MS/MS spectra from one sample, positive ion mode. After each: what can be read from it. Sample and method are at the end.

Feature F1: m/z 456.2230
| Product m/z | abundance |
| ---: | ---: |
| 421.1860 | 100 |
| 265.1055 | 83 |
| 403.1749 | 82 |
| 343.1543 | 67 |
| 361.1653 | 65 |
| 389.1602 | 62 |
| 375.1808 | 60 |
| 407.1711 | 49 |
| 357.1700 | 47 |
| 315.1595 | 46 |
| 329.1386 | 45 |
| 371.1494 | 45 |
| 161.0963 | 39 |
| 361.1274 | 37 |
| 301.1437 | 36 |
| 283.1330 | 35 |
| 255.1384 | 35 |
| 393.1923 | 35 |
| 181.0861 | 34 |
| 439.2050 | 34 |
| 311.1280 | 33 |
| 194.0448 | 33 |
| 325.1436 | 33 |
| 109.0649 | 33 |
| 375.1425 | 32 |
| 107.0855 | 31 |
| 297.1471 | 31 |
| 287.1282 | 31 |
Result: Composition C22H34NO9+; not identified further. Confidence 0.97. tR 406 s.
Peak assignments: m/z 107.0855 C8H11+ | m/z 109.0649 C7H9O+ | m/z 161.0963 C11H13O+ | m/z 181.0861 C10H13O3+ | m/z 194.0448 C9H8NO4+ | m/z 311.1280 C19H19O4+ (loss of C3H15NO5) | m/z 315.1595 C19H23O4+ (loss of C3H11NO5) | m/z 325.1436 C20H21O4+ (loss of C2H13NO5) | m/z 329.1386 C19H21O5+ (loss of C3H13NO4) | m/z 343.1543 C20H23O5+ (loss of C2H11NO4) | m/z 357.1700 C21H25O5+ (loss of CH9NO4) | m/z 361.1274 C19H21O7+ (loss of C3H13NO2) | m/z 361.1653 C20H25O6+ (loss of C2H9NO3) | m/z 371.1494 C21H23O6+ (loss of CH11NO3) | m/z 375.1808 C21H27O6+ (loss of CH7NO3) | m/z 389.1602 C21H25O7+ (loss of CH9NO2) | m/z 393.1923 C21H29O7+ (loss of CH5NO2) | m/z 403.1749 C22H27O7+ (loss of 2 H2O + NH3) | m/z 407.1711 C21H27O8+ (loss of CH7NO) | m/z 421.1860 C22H29O8+ (loss of H2O + NH3)

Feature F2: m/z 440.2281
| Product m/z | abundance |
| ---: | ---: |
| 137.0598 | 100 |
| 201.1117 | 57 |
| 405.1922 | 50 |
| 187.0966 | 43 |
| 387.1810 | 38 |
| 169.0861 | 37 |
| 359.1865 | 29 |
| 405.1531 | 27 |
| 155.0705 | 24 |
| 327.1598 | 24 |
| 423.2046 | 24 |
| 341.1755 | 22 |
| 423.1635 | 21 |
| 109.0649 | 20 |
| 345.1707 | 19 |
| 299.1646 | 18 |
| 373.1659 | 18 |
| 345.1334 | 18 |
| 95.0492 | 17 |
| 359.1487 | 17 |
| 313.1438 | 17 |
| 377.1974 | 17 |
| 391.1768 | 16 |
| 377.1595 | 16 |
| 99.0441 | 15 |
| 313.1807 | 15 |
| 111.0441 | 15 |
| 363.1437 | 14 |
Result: C22H34NO8+; most likely C22H30O8 as [M+NH4]+. No structure assigned. Confidence 0.98. tR 406 s.
Peak assignments: m/z 95.0492 C6H7O+ | m/z 99.0441 C5H7O2+ | m/z 109.0649 C7H9O+ | m/z 111.0441 C6H7O2+ | m/z 137.0598 C8H9O2+ | m/z 155.0705 C8H11O3+ | m/z 169.0861 C9H13O3+ | m/z 187.0966 C9H15O4+ | m/z 201.1117 C10H17O4+ | m/z 299.1646 C19H23O3+ (loss of C3H11NO5) | m/z 313.1438 C19H21O4+ (loss of C3H13NO4) | m/z 313.1807 C20H25O3+ (loss of C2H9NO5) | m/z 327.1598 C20H23O4+ (loss of C2H11NO4) | m/z 341.1755 C21H25O4+ (loss of CH9NO4) | m/z 345.1334 C19H21O6+ (loss of C3H13NO2) | m/z 345.1707 C20H25O5+ (loss of C2H9NO3) | m/z 359.1487 C20H23O6+ (loss of C2H11NO2) | m/z 359.1865 C21H27O5+ (loss of CH7NO3) | m/z 363.1437 C19H23O7+ (loss of C3H11NO) | m/z 373.1659 C21H25O6+ (loss of CH9NO2) | m/z 377.1595 C20H25O7+ (loss of C2H9NO) | m/z 377.1974 C21H29O6+ (loss of CH5NO2) | m/z 387.1810 C22H27O6+ (loss of 2 H2O + NH3) | m/z 391.1768 C21H27O7+ (loss of CH7NO) | m/z 405.1922 C22H29O7+ (loss of H2O + NH3)

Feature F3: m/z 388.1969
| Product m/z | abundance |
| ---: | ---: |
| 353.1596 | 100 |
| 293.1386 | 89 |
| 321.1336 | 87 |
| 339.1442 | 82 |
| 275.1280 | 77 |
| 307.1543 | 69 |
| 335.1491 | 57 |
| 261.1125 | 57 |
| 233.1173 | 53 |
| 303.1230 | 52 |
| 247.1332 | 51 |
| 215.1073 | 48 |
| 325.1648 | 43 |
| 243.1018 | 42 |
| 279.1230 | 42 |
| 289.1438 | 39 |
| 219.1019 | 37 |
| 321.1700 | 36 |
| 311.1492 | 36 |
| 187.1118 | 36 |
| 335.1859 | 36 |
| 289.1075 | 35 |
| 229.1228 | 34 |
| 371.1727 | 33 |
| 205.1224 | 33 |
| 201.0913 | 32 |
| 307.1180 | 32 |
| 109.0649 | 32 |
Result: C18H30NO8+; most likely C18H26O8 as [M+NH4]+. No structure assigned. Confidence 0.99. tR 407 s.
Peak assignments: m/z 109.0649 C7H9O+ | m/z 187.1118 C13H15O+ | m/z 201.0913 C13H13O2+ (loss of C5H17NO6) | m/z 205.1224 C13H17O2+ (loss of C5H13NO6) | m/z 229.1228 C15H17O2+ (loss of C3H13NO6) | m/z 243.1018 C15H15O3+ (loss of C3H15NO5) | m/z 247.1332 C15H19O3+ (loss of C3H11NO5) | m/z 261.1125 C15H17O4+ (loss of C3H13NO4) | m/z 275.1280 C16H19O4+ (loss of C2H11NO4) | m/z 279.1230 C15H19O5+ (loss of C3H11NO3) | m/z 289.1075 C16H17O5+ (loss of C2H13NO3) | m/z 289.1438 C17H21O4+ (loss of CH9NO4) | m/z 293.1386 C16H21O5+ (loss of C2H9NO3) | m/z 303.1230 C17H19O5+ (loss of CH11NO3) | m/z 307.1180 C16H19O6+ (loss of C2H11NO2) | m/z 307.1543 C17H23O5+ (loss of CH7NO3) | m/z 311.1492 C16H23O6+ (loss of C2H7NO2) | m/z 321.1336 C17H21O6+ (loss of CH9NO2) | m/z 325.1648 C17H25O6+ (loss of CH5NO2) | m/z 335.1491 C18H23O6+ (loss of 2 H2O + NH3) | m/z 339.1442 C17H23O7+ (loss of CH7NO) | m/z 353.1596 C18H25O7+ (loss of H2O + NH3)

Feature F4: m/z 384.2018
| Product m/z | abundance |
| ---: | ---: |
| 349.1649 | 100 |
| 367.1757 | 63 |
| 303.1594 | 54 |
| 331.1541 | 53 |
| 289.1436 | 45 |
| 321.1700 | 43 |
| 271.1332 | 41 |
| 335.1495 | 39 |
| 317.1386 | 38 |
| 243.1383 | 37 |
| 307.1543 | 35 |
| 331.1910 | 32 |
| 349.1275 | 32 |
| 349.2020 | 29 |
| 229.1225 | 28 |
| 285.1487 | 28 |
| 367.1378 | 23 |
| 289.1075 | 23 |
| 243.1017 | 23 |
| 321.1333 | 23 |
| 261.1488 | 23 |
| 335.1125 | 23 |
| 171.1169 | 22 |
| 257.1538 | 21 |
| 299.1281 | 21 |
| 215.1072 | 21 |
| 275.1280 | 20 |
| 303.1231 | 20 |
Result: C19H30NO7+; most likely C19H26O7 as [M+NH4]+. No structure assigned. Confidence 0.98. tR 407 s.
Peak assignments: m/z 171.1169 C13H15+ | m/z 243.1383 C16H19O2+ (loss of C3H11NO5) | m/z 257.1538 C17H21O2+ (loss of C2H9NO5) | m/z 261.1488 C16H21O3+ (loss of C3H9NO4) | m/z 271.1332 C17H19O3+ (loss of C2H11NO4) | m/z 275.1280 C16H19O4+ (loss of C3H11NO3) | m/z 285.1487 C18H21O3+ (loss of CH9NO4) | m/z 289.1075 C16H17O5+ (loss of C3H13NO2) | m/z 289.1436 C17H21O4+ (loss of C2H9NO3) | m/z 299.1281 C18H19O4+ (loss of CH11NO3) | m/z 303.1231 C17H19O5+ (loss of C2H11NO2) | m/z 303.1594 C18H23O4+ (loss of CH7NO3) | m/z 307.1543 C17H23O5+ (loss of C2H7NO2) | m/z 317.1386 C18H21O5+ (loss of CH9NO2) | m/z 321.1333 C17H21O6+ (loss of C2H9NO) | m/z 321.1700 C18H25O5+ (loss of CH5NO2) | m/z 331.1541 C19H23O5+ (loss of 2 H2O + NH3) | m/z 335.1495 C18H23O6+ (loss of CH7NO) | m/z 349.1649 C19H25O6+ (loss of H2O + NH3) | m/z 367.1757 C19H27O7+ (loss of NH3)

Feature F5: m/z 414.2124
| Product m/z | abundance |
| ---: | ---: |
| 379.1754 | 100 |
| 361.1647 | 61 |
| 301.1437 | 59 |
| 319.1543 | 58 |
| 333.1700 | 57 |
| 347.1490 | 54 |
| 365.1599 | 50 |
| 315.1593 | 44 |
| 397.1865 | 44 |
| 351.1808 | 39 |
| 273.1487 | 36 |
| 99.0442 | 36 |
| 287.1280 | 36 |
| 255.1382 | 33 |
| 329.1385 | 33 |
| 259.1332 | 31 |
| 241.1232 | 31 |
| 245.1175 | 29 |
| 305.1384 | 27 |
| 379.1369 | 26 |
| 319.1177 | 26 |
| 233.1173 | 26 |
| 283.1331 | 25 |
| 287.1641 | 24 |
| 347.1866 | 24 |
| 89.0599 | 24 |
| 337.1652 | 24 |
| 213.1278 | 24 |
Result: C20H32NO8+; most likely C20H28O8 as [M+NH4]+. No structure assigned. Confidence 0.96. tR 408 s.
Peak assignments: m/z 89.0599 C4H9O2+ | m/z 99.0442 C5H7O2+ | m/z 213.1278 C15H17O+ | m/z 233.1173 C14H17O3+ (loss of C6H15NO5) | m/z 255.1382 C17H19O2+ (loss of C3H13NO6) | m/z 273.1487 C17H21O3+ (loss of C3H11NO5) | m/z 283.1331 C18H19O3+ (loss of C2H13NO5) | m/z 287.1280 C17H19O4+ (loss of C3H13NO4) | m/z 287.1641 C18H23O3+ (loss of C2H9NO5) | m/z 301.1437 C18H21O4+ (loss of C2H11NO4) | m/z 305.1384 C17H21O5+ (loss of C3H11NO3) | m/z 315.1593 C19H23O4+ (loss of CH9NO4) | m/z 319.1177 C17H19O6+ (loss of C3H13NO2) | m/z 319.1543 C18H23O5+ (loss of C2H9NO3) | m/z 329.1385 C19H21O5+ (loss of CH11NO3) | m/z 333.1700 C19H25O5+ (loss of CH7NO3) | m/z 337.1652 C18H25O6+ (loss of C2H7NO2) | m/z 347.1490 C19H23O6+ (loss of CH9NO2) | m/z 351.1808 C19H27O6+ (loss of CH5NO2) | m/z 361.1647 C20H25O6+ (loss of 2 H2O + NH3) | m/z 365.1599 C19H25O7+ (loss of CH7NO) | m/z 379.1754 C20H27O7+ (loss of H2O + NH3) | m/z 397.1865 C20H29O8+ (loss of NH3)

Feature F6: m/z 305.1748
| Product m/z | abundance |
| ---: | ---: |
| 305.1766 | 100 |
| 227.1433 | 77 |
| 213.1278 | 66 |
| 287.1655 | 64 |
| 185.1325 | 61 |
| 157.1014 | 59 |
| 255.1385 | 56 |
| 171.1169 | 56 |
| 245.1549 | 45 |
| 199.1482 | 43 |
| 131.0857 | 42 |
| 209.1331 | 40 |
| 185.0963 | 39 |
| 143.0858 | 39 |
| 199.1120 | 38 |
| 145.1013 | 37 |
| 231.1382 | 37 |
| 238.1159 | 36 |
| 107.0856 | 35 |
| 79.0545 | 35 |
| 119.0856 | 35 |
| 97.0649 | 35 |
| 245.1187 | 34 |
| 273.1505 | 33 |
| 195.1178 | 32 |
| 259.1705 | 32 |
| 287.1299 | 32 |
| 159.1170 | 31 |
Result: Composition C18H25O4+; not identified further. Confidence 1.00. tR 409 s.
Peak assignments: m/z 79.0545 C6H7+ | m/z 97.0649 C6H9O+ | m/z 107.0856 C8H11+ (loss of C10H14O4) | m/z 119.0856 C9H11+ (loss of C9H14O4) | m/z 131.0857 C10H11+ (loss of C8H14O4) | m/z 143.0858 C11H11+ (loss of C7H14O4) | m/z 145.1013 C11H13+ (loss of C7H12O4) | m/z 157.1014 C12H13+ (loss of C6H12O4) | m/z 159.1170 C12H15+ (loss of C6H10O4) | m/z 171.1169 C13H15+ (loss of C5H10O4) | m/z 185.0963 C13H13O+ (loss of C5H12O3) | m/z 185.1325 C14H17+ (loss of C4H8O4) | m/z 195.1178 C15H15+ (loss of C3H10O4) | m/z 199.1120 C14H15O+ (loss of C4H10O3) | m/z 199.1482 C15H19+ (loss of C3H6O4) | m/z 209.1331 C16H17+ (loss of C2H8O4) | m/z 213.1278 C15H17O+ (loss of C3H8O3) | m/z 227.1433 C16H19O+ (loss of C2H6O3) | m/z 231.1382 C15H19O2+ (loss of C3H6O2) | m/z 245.1549 C16H21O2+ (loss of C2H4O2) | m/z 255.1385 C17H19O2+ (loss of CH6O2) | m/z 259.1705 C17H23O2+ (loss of CH2O2) | m/z 287.1655 C18H23O3+ (loss of H2O) | m/z 305.1766 C18H25O4+ (precursor)

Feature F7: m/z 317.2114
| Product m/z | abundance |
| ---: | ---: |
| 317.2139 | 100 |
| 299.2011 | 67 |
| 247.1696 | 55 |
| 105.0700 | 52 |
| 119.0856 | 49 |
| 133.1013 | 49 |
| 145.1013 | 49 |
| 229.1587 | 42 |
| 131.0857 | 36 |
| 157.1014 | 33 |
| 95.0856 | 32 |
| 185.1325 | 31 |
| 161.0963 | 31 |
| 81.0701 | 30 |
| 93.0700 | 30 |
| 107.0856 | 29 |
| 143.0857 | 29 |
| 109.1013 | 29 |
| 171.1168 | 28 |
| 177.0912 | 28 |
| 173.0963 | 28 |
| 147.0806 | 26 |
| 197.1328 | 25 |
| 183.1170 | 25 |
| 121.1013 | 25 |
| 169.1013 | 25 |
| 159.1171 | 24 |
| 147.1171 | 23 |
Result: No annotation. tR 409 s.

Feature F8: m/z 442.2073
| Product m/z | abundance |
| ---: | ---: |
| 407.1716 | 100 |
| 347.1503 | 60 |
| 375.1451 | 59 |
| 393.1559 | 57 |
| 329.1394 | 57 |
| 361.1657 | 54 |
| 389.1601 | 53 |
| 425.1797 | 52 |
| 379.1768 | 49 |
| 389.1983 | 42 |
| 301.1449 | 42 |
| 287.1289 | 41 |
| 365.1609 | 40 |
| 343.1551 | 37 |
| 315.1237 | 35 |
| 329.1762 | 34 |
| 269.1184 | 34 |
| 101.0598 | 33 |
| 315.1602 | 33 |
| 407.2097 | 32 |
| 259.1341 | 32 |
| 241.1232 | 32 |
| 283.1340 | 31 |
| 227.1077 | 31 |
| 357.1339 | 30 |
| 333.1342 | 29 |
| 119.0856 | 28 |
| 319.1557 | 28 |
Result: C21H32NO9+; most likely C21H28O9 as [M+NH4]+. No structure assigned. Confidence 0.97. tR 410 s.
Peak assignments: m/z 101.0598 C5H9O2+ | m/z 119.0856 C9H11+ | m/z 227.1077 C15H15O2+ | m/z 241.1232 C16H17O2+ | m/z 259.1341 C16H19O3+ (loss of C5H13NO6) | m/z 283.1340 C18H19O3+ (loss of C3H13NO6) | m/z 301.1449 C18H21O4+ (loss of C3H11NO5) | m/z 315.1237 C18H19O5+ (loss of C3H13NO4) | m/z 315.1602 C19H23O4+ (loss of C2H9NO5) | m/z 329.1394 C19H21O5+ (loss of C2H11NO4) | m/z 329.1762 C20H25O4+ (loss of CH7NO5) | m/z 333.1342 C18H21O6+ (loss of C3H11NO3) | m/z 343.1551 C20H23O5+ (loss of CH9NO4) | m/z 347.1503 C19H23O6+ (loss of C2H9NO3) | m/z 357.1339 C20H21O6+ (loss of CH11NO3) | m/z 361.1657 C20H25O6+ (loss of CH7NO3) | m/z 365.1609 C19H25O7+ (loss of C2H7NO2) | m/z 375.1451 C20H23O7+ (loss of CH9NO2) | m/z 379.1768 C20H27O7+ (loss of CH5NO2) | m/z 389.1601 C21H25O7+ (loss of 2 H2O + NH3) | m/z 393.1559 C20H25O8+ (loss of CH7NO) | m/z 407.1716 C21H27O8+ (loss of H2O + NH3) | m/z 425.1797 C21H29O9+ (loss of NH3)

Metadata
Source given for the study: environmental samples
MS platform: Q Exactive
Study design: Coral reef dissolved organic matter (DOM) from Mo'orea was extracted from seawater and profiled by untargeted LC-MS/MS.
Setting: coral reef, Mo'orea
Material: seawater DOM (PPL extract)
Method: Q Exactive LC-MS/MS, PPL extract
Dataset: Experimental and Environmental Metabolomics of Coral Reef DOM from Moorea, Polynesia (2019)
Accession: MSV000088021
